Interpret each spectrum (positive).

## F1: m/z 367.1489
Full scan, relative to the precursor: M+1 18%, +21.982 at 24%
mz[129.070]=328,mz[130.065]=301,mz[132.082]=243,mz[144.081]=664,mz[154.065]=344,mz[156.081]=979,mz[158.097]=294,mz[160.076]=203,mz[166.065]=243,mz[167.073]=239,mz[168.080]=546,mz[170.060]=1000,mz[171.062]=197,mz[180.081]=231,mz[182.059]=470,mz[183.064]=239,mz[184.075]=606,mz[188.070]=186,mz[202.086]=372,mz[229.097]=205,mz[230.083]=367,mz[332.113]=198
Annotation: C17H22N2O7, [M+H]+: 1-beta-D-Glucopyranosyl-L-tryptophan or an isomer (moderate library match). c1cccc2c(CC(N)C(=O)O)cn(C3OC(CO)C(O)C(O)C3O)c12. RT 53 s. Collision energy 15.
Assigned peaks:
129.070 = C10H9+
130.065 = C9H8N+
132.082 = C9H10N+
144.081 = C10H10N+
156.081 = C11H10N+
158.097 = C11H12N+
160.076 = C10H10NO+
166.065 = C12H8N+
168.080 = C12H10N+
170.060 = C11H8NO+
180.081 = C13H10N+
182.059 = C12H8NO+
184.075 = C12H10NO+
188.070 = C11H10NO2+
202.086 = C12H12NO2+
229.097 = C13H13N2O2+
230.083 = C13H12NO3+
332.113 = C17H18NO6+ (loss of H2O + NH3)

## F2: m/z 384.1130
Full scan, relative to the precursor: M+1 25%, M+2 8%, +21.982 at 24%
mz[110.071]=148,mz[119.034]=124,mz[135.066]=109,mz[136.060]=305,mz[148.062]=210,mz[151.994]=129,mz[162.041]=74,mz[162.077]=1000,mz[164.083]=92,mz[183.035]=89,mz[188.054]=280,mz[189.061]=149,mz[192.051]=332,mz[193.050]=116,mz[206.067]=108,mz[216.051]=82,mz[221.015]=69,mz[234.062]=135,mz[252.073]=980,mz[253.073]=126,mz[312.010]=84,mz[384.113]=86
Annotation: Tentative: S-N6-succinyladenosine (C14H17N5O8, [M+H]+), O=C(O)CC(Nc1ncnc2c1ncn2C1OC(CO)C(O)C1O)C(=O)O, or a close isomer. RT 82 s. Collision energy 15.
Assigned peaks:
136.060 = C4H10NO4+
252.073 = C9H10N5O4+
384.113 = C14H18N5O8+ precursor

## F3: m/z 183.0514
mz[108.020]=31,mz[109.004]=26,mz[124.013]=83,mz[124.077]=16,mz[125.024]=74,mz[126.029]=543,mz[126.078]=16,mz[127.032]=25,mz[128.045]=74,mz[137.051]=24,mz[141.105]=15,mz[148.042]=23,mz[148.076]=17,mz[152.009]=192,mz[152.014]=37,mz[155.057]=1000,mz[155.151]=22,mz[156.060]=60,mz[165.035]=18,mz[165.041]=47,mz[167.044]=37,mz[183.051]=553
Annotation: Ion C6H7N4O3+, likely [M+H]+ of C6H6N4O3; structure open. Likely class: Imidazopyrimidines. Estimated probability 0.98. RT 98 s. Collision energy 15.
Assigned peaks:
126.029 = C4H4N3O2+ (loss of C2H3NO)
128.045 = C4H6N3O2+ (loss of C2HNO)
155.057 = C5H7N4O2+ (loss of CO)
165.041 = C6H5N4O2+ (loss of H2O)
183.051 = C6H7N4O3+ precursor
Ranked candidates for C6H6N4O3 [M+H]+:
1-methyluric acid, Cn1c(=O)[nH]c2[nH]c(=O)[nH]c2c1=O, p=36%
3-methyl-4,9-dihydropurine-2,6,8-trione, CN1C(=O)NC(=O)C2=NC(=O)NC21, p=28%
CN1C(=O)NC(=N)C(=NC=O)C1=O, p=17%
2-methoxy-7,9-dihydro-1H-purine-6,8-dione, COc1nc2[nH]c(=O)[nH]c2c(=O)[nH]1, p=8%
not listed, p=11%

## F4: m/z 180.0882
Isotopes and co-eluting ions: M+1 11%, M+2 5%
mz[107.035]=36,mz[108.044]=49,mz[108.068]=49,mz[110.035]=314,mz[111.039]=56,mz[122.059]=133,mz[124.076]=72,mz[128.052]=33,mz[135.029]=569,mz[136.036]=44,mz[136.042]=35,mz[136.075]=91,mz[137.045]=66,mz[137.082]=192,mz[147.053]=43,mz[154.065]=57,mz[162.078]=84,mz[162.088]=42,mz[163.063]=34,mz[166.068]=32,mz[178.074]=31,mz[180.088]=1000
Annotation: Ion C7H10N5O+, likely [M+H]+ of C7H9N5O; structure open. Estimated probability 0.95. RT 104 s. Collision energy 15.
Assigned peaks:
107.035 = C4H3N4+ (loss of C3H7NO)
110.035 = C4H4N3O+ (loss of C3H6N2)
135.029 = C5H3N4O+ (loss of C2H7N)
137.045 = C5H5N4O+ (loss of C2H5N)
137.082 = C6H9N4+ (loss of HNCO)
162.078 = C7H8N5+ (loss of H2O)
163.063 = C7H7N4O+ (loss of NH3)
180.088 = C7H10N5O+ precursor
Ranked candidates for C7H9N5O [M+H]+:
CN(C)c1nc2nc[nH]c2c(=O)[nH]1, p=26%
8-(dimethylamino)-3,7-dihydropurin-2-one, CN(C)c1nc2[nH]c(=O)ncc2[nH]1, p=3%
not listed, p=71%

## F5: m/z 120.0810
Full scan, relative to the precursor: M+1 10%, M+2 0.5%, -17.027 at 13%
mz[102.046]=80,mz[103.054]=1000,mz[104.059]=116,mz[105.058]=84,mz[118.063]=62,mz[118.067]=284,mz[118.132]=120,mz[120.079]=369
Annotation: Composition C8H10N+; not identified further. Estimated probability 1.00. RT 80 s. Collision energy 15.
Assigned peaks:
103.054 = C8H7+ (loss of NH3)

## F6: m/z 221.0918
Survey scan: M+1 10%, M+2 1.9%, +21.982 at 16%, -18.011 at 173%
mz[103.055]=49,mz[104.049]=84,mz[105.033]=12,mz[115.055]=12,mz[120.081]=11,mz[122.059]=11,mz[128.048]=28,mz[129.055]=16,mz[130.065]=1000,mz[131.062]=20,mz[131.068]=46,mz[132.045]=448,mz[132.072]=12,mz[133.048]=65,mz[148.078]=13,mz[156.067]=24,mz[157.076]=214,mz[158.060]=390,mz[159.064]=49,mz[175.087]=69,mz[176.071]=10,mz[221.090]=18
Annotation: Ion C11H13N2O3+, likely [M+H]+ of C11H12N2O3; structure open. Likely class: Indoles and derivatives. Estimated probability 0.99. RT 90 s. Collision energy 15.
Assigned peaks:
103.055 = C8H7+
104.049 = C7H6N+
130.065 = C9H8N+ (loss of C2H5NO3)
132.045 = C8H6NO+ (loss of C3H7NO2)
157.076 = C10H9N2+ (loss of CH2O2 + H2O)
158.060 = C10H8NO+ (loss of CH5NO2)
175.087 = C10H11N2O+ (loss of CH2O2)
221.090 = C11H13N2O3+ precursor
Ranked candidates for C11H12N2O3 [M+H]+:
Oxindolylalanine, NC(CC1C(=O)Nc2ccccc21)C(=O)O, p=39%
2-amino-3-(3-hydroxyindol-3-yl)propanoic acid, NC(CC1(O)C=Nc2ccccc21)C(=O)O, p=5%
2-(3-amino-2-oxo-3,4-dihydro-1H-quinolin-4-yl)acetic acid, NC1C(=O)Nc2ccccc2C1CC(=O)O, p=4%
NC1CC2(O)C(O)c3ccccc3N2C1=O (in silico), p=3%
not listed, p=49%

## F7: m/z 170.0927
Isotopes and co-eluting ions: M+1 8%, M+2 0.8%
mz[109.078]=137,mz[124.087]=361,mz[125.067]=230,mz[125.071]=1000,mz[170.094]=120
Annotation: Ion C7H12N3O2+, likely [M+H]+ of C7H11N3O2; structure open. Likely class: Carboxylic acids and derivatives. Estimated probability 1.00. RT 42 s. Collision energy 15.
Assigned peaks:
124.087 = C6H10N3+ (loss of CH2O2)
125.071 = C6H9N2O+ (loss of CH3NO)
170.094 = C7H12N3O2+ precursor
Ranked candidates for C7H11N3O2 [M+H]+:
1-Methyl-L-histidine, Cn1cnc(CC(N)C(=O)O)c1, p=20%
not listed, p=80%

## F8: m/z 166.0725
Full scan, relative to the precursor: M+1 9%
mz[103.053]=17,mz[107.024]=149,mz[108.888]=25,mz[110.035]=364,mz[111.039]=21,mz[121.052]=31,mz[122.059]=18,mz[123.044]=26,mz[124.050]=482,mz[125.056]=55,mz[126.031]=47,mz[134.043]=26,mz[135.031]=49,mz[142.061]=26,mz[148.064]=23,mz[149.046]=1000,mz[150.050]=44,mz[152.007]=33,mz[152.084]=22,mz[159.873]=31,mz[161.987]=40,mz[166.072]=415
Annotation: Ion C6H8N5O+, likely [M+H]+ of C6H7N5O; structure open. Likely class: Imidazopyrimidines. Estimated probability 0.98. RT 60 s. Collision energy 15.
Assigned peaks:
107.024 = C5H3N2O+ (loss of CH5N3)
110.035 = C4H4N3O+ (loss of C2H4N2)
124.050 = C5H6N3O+ (loss of CH2N2)
135.031 = C5H3N4O+ (loss of CH5N)
149.046 = C6H5N4O+ (loss of NH3)
166.072 = C6H8N5O+ precursor
Ranked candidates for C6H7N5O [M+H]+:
1-Methylguanine, Cn1c(N)nc2nc[nH]c2c1=O, p=28%
7-MeG, Cn1cnc2nc(N)nc(O)c21, p=6%
2-amino-9-methanidyl-1,9-dihydropurin-9-ium-6-one, [CH2-][NH+]1C=Nc2c1nc(N)[nH]c2=O, p=5%
not listed, p=61%

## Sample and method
Mass spectrometer: Waters SYNAPT G2-S
